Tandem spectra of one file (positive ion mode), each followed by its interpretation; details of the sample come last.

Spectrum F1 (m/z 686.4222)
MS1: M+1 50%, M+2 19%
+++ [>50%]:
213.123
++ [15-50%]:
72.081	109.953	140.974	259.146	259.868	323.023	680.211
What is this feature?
Unassigned. Elutes at 5.3 min. CE 50.

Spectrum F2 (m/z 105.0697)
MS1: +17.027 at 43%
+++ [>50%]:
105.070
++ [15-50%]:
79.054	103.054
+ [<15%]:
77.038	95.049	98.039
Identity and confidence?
Composition C8H9+; not identified further. May be an in-source fragment. Confidence 1.00. Elutes at 5.0 min. CE 50.
Peak formulas, by exact mass: 77.038 = C6H5+ | 79.054 = C6H7+ | 105.070 = C8H9+ (precursor)

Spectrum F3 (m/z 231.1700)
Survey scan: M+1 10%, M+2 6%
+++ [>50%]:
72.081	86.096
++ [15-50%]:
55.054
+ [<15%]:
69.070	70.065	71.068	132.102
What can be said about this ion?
Composition C11H23N2O3+; not identified further. Class: Carboxylic acids and derivatives. May be an in-source fragment. Confidence 1.00. Elutes at 5.4 min. CE 50.
Peak formulas, by exact mass: 55.054 = C4H7+ | 69.070 = C5H9+ | 70.065 = C4H8N+ | 72.081 = C4H10N+ | 86.096 = C5H12N+

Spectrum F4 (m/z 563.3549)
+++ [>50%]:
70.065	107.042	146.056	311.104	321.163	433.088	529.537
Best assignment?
No confident match or formula. Elutes at 5.1 min. CE 50.

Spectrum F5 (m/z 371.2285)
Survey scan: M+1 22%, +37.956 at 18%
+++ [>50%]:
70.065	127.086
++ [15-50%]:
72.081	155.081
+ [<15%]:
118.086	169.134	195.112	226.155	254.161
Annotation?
C17H31N4O5+; most likely C17H30N4O5 as [M+H]+. No structure assigned. Class: Polypeptides. Confidence 1.00. Elutes at 5.1 min. CE 50.
Structure candidates for C17H30N4O5 [M+H]+, most likely first: CC(C)C(NC(=O)C(NC(=O)C1CCCN1C(=O)CN)C(C)C)C(=O)O (in silico), p=22% | other, p=78%
Peak formulas, by exact mass: 70.065 = C4H8N+ | 72.081 = C4H10N+ | 118.086 = C5H12NO2+ | 127.086 = C6H11N2O+ | 155.081 = C7H11N2O2+ | 195.112 = C10H15N2O2+

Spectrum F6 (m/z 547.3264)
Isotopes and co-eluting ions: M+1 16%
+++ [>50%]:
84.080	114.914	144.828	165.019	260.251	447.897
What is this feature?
No confident match or formula. Elutes at 5.3 min. CE 50.

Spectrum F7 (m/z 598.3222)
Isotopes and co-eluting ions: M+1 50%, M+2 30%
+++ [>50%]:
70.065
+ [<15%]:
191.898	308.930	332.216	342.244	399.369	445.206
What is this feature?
Unknown. Elutes at 5.0 min. CE 50.

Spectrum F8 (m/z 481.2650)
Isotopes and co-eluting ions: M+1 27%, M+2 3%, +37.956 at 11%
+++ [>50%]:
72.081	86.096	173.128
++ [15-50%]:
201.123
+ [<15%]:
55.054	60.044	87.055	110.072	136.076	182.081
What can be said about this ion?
C23H37N4O7+; most likely C23H36N4O7 as [M+H]+. No structure assigned. Class: Polypeptides. Confidence 1.00. Elutes at 5.3 min. CE 50.
Structure candidates for C23H36N4O7 [M+H]+, most likely first: CC(C)CC(NC(=O)C(N)CO)C(=O)NC(C(=O)NC(Cc1ccc(O)cc1)C(=O)O)C(C)C (in silico), p=15% | CCC(C)C(NC(=O)C(N)CO)C(=O)NC(C(=O)NC(Cc1ccc(O)cc1)C(=O)O)C(C)C (in silico), p=4% | other, p=81%
Peak formulas, by exact mass: 55.054 = C4H7+ | 60.044 = C2H6NO+ | 72.081 = C4H10N+ | 86.096 = C5H12N+ | 87.055 = C3H7N2O+ | 110.072 = C5H8N3+ | 136.076 = C8H10NO+ | 173.128 = C8H17N2O2+ | 182.081 = C9H12NO3+ | 201.123 = C9H17N2O3+

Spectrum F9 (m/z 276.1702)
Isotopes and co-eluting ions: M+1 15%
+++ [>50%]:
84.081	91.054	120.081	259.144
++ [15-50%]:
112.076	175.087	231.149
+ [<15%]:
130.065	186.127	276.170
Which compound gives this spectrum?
Composition C15H22N3O2+; not identified further. Class: Carboxylic acids and derivatives. Confidence 1.00. Elutes at 5.2 min. CE 50.
Peak formulas, by exact mass: 84.081 = C5H10N+ | 91.054 = C7H7+ | 112.076 = C6H10NO+ | 120.081 = C8H10N+ | 130.065 = C9H8N+ | 175.087 = C10H11N2O+ | 186.127 = C13H16N+ | 231.149 = C14H19N2O+ | 259.144 = C15H19N2O2+ | 276.170 = C15H22N3O2+ (precursor)

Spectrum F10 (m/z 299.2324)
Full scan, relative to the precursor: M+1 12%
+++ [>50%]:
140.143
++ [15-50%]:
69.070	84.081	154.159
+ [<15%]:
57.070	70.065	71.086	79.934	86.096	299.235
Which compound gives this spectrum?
C16H31N2O3+; most likely C16H30N2O3 as [M+H]+. No structure assigned. Class: Carboxylic acids and derivatives. Confidence 0.93. Elutes at 5.2 min. CE 50.
Structure candidates for C16H30N2O3 [M+H]+, most likely first: CC(C)CC(NC(=O)C(C(C)C)N1CCCCC1)C(=O)O, p=7% | CCC(C)C(NC(=O)C(C(C)C)N1CCCCC1)C(=O)O (in silico), p=7% | other, p=86%
Peak formulas, by exact mass: 57.070 = C4H9+ | 69.070 = C5H9+ | 70.065 = C4H8N+ | 71.086 = C5H11+ | 84.081 = C5H10N+ | 86.096 = C5H12N+ | 140.143 = C9H18N+ | 154.159 = C10H20N+ | 299.235 = C16H31N2O3+ (precursor)

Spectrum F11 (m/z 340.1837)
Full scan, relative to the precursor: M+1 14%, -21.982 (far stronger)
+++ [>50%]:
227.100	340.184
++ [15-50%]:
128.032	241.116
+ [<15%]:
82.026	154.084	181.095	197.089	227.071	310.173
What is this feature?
C14H27N3NaO5+; most likely C14H27N3O5 as [M+Na]+. No structure assigned. Confidence 1.00. Elutes at 5.5 min. CE 50.
Structure candidates for C14H27N3O5 [M+Na]+, most likely first: Val-Ser-Leu, CC(C)CC(NC(=O)C(CO)NC(=O)C(N)C(C)C)C(=O)O, p=13% | Val-Ser-Ile, CCC(C)C(NC(=O)C(CO)NC(=O)C(N)C(C)C)C(=O)O, p=5% | Ser-Val-Leu, CC(C)CC(NC(=O)C(NC(=O)C(N)CO)C(C)C)C(=O)O, p=4% | other, p=78%
Peak formulas, by exact mass: 82.026 = C2H5NNaO+ | 128.032 = C3H7NNaO3+ | 154.084 = C6H13NNaO2+ | 181.095 = C7H14N2NaO2+ | 197.089 = C7H14N2NaO3+ | 227.100 = C8H16N2NaO4+ | 241.116 = C9H18N2NaO4+ | 310.173 = C13H25N3NaO4+ | 340.184 = C14H27N3NaO5+ (precursor)

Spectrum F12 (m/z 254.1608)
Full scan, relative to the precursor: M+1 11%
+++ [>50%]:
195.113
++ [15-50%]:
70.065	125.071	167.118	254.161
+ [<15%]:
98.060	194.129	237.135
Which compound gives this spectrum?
Composition C11H20N5O2+; not identified further. Class: Carboxylic acids and derivatives. Confidence 1.00. Elutes at 5.1 min. CE 50.
Peak formulas, by exact mass: 70.065 = C4H8N+ | 98.060 = C5H8NO+ | 125.071 = C6H9N2O+ | 167.118 = C9H15N2O+ | 194.129 = C10H16N3O+ | 195.113 = C10H15N2O2+ | 254.161 = C11H20N5O2+ (precursor)

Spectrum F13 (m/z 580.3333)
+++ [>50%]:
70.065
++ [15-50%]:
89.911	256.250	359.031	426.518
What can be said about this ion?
Not annotated. Elutes at 5.0 min. CE 50.

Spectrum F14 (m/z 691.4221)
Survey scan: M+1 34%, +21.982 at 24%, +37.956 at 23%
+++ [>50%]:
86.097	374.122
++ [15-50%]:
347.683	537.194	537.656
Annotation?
Unknown. Elutes at 5.4 min. CE 50.

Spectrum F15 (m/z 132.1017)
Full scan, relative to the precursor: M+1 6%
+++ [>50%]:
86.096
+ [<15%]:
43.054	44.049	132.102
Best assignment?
Composition C6H14NO2+; not identified further. Class: Carboxylic acids and derivatives. May be an in-source fragment. Confidence 1.00. Elutes at 5.0 min. CE 50.
Peak formulas, by exact mass: 44.049 = C2H6N+ | 86.096 = C5H12N+ | 132.102 = C6H14NO2+ (precursor)

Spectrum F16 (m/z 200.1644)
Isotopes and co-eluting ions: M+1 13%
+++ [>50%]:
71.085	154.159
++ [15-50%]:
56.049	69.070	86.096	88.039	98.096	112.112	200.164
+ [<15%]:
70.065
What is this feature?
C11H22NO2+; most likely C11H21NO2 as [M+H]+. No structure assigned. Confidence 0.75. Elutes at 5.0 min. CE 50.
Peak formulas, by exact mass: 56.049 = C3H6N+ | 69.070 = C5H9+ | 70.065 = C4H8N+ | 71.085 = C5H11+ | 86.096 = C5H12N+ | 88.039 = C3H6NO2+ | 98.096 = C6H12N+ | 112.112 = C7H14N+ | 154.159 = C10H20N+ | 200.164 = C11H22NO2+ (precursor)

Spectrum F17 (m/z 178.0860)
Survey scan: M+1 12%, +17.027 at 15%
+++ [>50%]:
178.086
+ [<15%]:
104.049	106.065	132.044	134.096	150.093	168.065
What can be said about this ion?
Composition C10H12NO2+; not identified further. Confidence 0.99. Elutes at 5.4 min. CE 50.
Peak formulas, by exact mass: 104.049 = C7H6N+ | 106.065 = C7H8N+ | 132.044 = C8H6NO+ | 134.096 = C9H12N+ | 178.086 = C10H12NO2+ (precursor)

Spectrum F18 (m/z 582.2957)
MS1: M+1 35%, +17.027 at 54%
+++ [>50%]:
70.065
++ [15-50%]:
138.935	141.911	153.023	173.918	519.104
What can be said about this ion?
Unassigned. Elutes at 5.1 min. CE 50.

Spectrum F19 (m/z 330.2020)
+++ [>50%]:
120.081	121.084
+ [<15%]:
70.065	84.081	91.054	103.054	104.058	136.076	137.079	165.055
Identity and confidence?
Composition C15H28N3O5+; not identified further. Another ion of the same compound would help confirm this. Confidence 0.95. Elutes at 5.2 min. CE 50.
Peak formulas, by exact mass: 70.065 = C4H8N+ | 84.081 = C5H10N+ | 91.054 = C7H7+ | 103.054 = C8H7+ | 120.081 = C8H10N+ | 136.076 = C8H10NO+

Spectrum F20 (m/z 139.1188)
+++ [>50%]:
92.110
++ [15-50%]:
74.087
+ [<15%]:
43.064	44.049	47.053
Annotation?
No confident match or formula. Elutes at 5.3 min. CE 50.

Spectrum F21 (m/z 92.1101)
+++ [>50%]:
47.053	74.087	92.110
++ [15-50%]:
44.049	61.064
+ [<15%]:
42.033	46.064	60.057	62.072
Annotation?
Not annotated. Elutes at 5.4 min. CE 50.

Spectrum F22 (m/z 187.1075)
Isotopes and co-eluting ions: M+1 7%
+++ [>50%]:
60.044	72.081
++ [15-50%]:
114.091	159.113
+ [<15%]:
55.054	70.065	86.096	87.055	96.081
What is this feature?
Composition C8H15N2O3+; not identified further. Class: Carboxylic acids and derivatives. May be an in-source fragment. Confidence 1.00. Elutes at 5.4 min. CE 50.
Peak formulas, by exact mass: 55.054 = C4H7+ | 60.044 = C2H6NO+ | 70.065 = C4H8N+ | 72.081 = C4H10N+ | 86.096 = C5H12N+ | 87.055 = C3H7N2O+ | 114.091 = C6H12NO+ | 159.113 = C7H15N2O2+

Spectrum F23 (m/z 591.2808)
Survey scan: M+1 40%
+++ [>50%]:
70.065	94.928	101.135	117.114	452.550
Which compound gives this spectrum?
Not annotated. Elutes at 5.0 min. CE 50.

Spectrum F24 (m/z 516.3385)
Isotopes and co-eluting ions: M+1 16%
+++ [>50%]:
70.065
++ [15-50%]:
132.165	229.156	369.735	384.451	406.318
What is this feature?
Not annotated. Elutes at 4.9 min. CE 50.

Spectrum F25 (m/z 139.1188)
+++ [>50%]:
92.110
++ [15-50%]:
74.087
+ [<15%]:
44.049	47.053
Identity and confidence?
Not annotated. Elutes at 5.5 min. CE 50.

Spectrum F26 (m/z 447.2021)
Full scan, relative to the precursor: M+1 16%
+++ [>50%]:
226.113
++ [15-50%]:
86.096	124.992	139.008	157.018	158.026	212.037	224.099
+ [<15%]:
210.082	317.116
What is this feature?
Not annotated. Elutes at 5.0 min. CE 50.

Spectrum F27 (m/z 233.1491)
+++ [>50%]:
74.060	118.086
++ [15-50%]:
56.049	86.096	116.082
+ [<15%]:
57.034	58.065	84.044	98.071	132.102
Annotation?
C10H21N2O4+; most likely C10H20N2O4 as [M+H]+. No structure assigned. Class: Carboxylic acids and derivatives. Confidence 0.98. Elutes at 5.5 min. CE 50.
Structure candidates for C10H20N2O4 [M+H]+, most likely first: Threonylleucine, CC(C)CC(NC(=O)C(N)C(C)O)C(=O)O, p=7% | Thr-Ile, CCC(C)C(NC(=O)C(N)C(C)O)C(=O)O, p=3% | other, p=90%
Peak formulas, by exact mass: 56.049 = C3H6N+ | 57.034 = C3H5O+ | 58.065 = C3H8N+ | 74.060 = C3H8NO+ | 84.044 = C4H6NO+ | 86.096 = C5H12N+ | 118.086 = C5H12NO2+ | 132.102 = C6H14NO2+

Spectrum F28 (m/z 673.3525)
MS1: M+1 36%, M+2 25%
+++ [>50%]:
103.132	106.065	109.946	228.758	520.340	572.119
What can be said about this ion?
Unassigned. Elutes at 5.5 min. CE 50.

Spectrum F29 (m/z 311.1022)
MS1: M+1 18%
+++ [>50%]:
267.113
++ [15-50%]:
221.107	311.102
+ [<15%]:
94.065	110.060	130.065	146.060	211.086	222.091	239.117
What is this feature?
C17H15N2O4+; most likely C17H14N2O4 as [M+H]+. No structure assigned. Confidence 0.73. Elutes at 5.5 min. CE 50.
Peak formulas, by exact mass: 94.065 = C6H8N+ | 110.060 = C6H8NO+ | 130.065 = C9H8N+ | 146.060 = C9H8NO+ | 211.086 = C13H11N2O+ | 221.107 = C15H13N2+ | 222.091 = C15H12NO+ | 239.117 = C15H15N2O+ | 267.113 = C16H15N2O2+ | 311.102 = C17H15N2O4+ (precursor)

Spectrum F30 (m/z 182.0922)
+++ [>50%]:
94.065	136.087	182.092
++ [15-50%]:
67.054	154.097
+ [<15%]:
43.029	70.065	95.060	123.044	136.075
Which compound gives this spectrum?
C8H12N3O2+; most likely C8H11N3O2 as [M+H]+. No structure assigned. Confidence 0.99. Elutes at 5.4 min. CE 50.
Structure candidates for C8H11N3O2 [M+H]+, most likely first: 2-amino-6-propan-2-ylpyrimidine-4-carboxylic acid, CC(C)c1cc(C(=O)O)nc(N)n1, p=31% | CCCc1cc(C(=O)O)nc(N)n1 (in silico), p=5% | other, p=64%
Peak formulas, by exact mass: 67.054 = C5H7+ | 70.065 = C4H8N+ | 94.065 = C6H8N+ | 95.060 = C5H7N2+ | 123.044 = C7H7O2+ | 136.087 = C7H10N3+ | 154.097 = C7H12N3O+ | 182.092 = C8H12N3O2+ (precursor)

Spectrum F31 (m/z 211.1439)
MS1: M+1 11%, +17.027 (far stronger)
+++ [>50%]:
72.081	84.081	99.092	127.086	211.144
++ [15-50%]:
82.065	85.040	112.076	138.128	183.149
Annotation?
Composition C11H19N2O2+; not identified further. Class: Carboxylic acids and derivatives. Confidence 1.00. Elutes at 5.4 min. CE 50.
Peak formulas, by exact mass: 72.081 = C4H10N+ | 82.065 = C5H8N+ | 84.081 = C5H10N+ | 85.040 = C3H5N2O+ | 99.092 = C5H11N2+ | 112.076 = C6H10NO+ | 127.086 = C6H11N2O+ | 138.128 = C9H16N+ | 183.149 = C10H19N2O+ | 211.144 = C11H19N2O2+ (precursor)

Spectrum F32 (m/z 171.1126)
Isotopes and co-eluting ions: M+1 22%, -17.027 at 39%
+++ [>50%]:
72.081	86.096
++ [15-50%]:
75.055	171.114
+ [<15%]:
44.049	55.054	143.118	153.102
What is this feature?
Composition C8H15N2O2+; not identified further. Confidence 1.00. Elutes at 4.9 min. CE 50.
Peak formulas, by exact mass: 44.049 = C2H6N+ | 55.054 = C4H7+ | 72.081 = C4H10N+ | 75.055 = C2H7N2O+ | 86.096 = C5H12N+ | 143.118 = C7H15N2O+ | 153.102 = C8H13N2O+ | 171.114 = C8H15N2O2+ (precursor)

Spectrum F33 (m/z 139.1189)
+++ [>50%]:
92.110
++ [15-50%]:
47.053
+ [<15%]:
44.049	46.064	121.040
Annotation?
No annotation. Elutes at 4.9 min. CE 50.

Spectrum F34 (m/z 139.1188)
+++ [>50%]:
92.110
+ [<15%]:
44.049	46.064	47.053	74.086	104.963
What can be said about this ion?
Unknown. Elutes at 5.2 min. CE 50.

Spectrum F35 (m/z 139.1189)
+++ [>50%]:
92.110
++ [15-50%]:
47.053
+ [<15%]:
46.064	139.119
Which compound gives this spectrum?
No confident match or formula. Elutes at 5.0 min. CE 50.

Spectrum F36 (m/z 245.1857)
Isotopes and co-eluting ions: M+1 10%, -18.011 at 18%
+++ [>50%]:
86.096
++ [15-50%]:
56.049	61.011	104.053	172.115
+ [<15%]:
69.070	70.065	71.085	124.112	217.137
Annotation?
C12H25N2O3+; most likely C12H24N2O3 as [M+H]+. No structure assigned. Class: Carboxylic acids and derivatives. Confidence 0.99. Elutes at 5.3 min. CE 50.
Peak formulas, by exact mass: 56.049 = C3H6N+ | 69.070 = C5H9+ | 70.065 = C4H8N+ | 71.085 = C5H11+ | 86.096 = C5H12N+ | 124.112 = C8H14N+

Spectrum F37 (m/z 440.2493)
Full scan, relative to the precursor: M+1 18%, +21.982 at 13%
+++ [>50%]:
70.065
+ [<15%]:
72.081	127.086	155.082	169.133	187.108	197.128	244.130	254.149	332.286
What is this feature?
C20H34N5O6+; most likely C20H33N5O6 as [M+H]+. No structure assigned. Class: Polypeptides. Confidence 0.92. Elutes at 5.1 min. CE 50.
Structure candidates for C20H33N5O6 [M+H]+, most likely first: CC(NC(=O)C1CCCN1C(=O)CNC(=O)C(NC(=O)C1CCCN1)C(C)C)C(=O)O (in silico), p=17% | CC(NC(=O)C1CCCN1C(=O)CNC(=O)C1CCCN1C(=O)C(N)C(C)C)C(=O)O (in silico), p=3% | other, p=80%
Peak formulas, by exact mass: 70.065 = C4H8N+ | 127.086 = C6H11N2O+ | 155.082 = C7H11N2O2+ | 169.133 = C9H17N2O+ | 187.108 = C8H15N2O3+

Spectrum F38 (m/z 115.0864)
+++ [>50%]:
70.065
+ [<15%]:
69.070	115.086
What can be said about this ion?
Composition C5H11N2O+; not identified further. Class: Carboxylic acids and derivatives. May be an in-source fragment. Confidence 1.00. Elutes at 5.4 min. CE 50.
Peak formulas, by exact mass: 70.065 = C4H8N+ | 115.086 = C5H11N2O+ (precursor)

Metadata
Organism: Escherichia coli
Instrument: Thermo Orbitrap Exploris 240
This injection: dose: 4x MIC; time: 0 h; strain: clinical isolate; material: culture supernatant
Project: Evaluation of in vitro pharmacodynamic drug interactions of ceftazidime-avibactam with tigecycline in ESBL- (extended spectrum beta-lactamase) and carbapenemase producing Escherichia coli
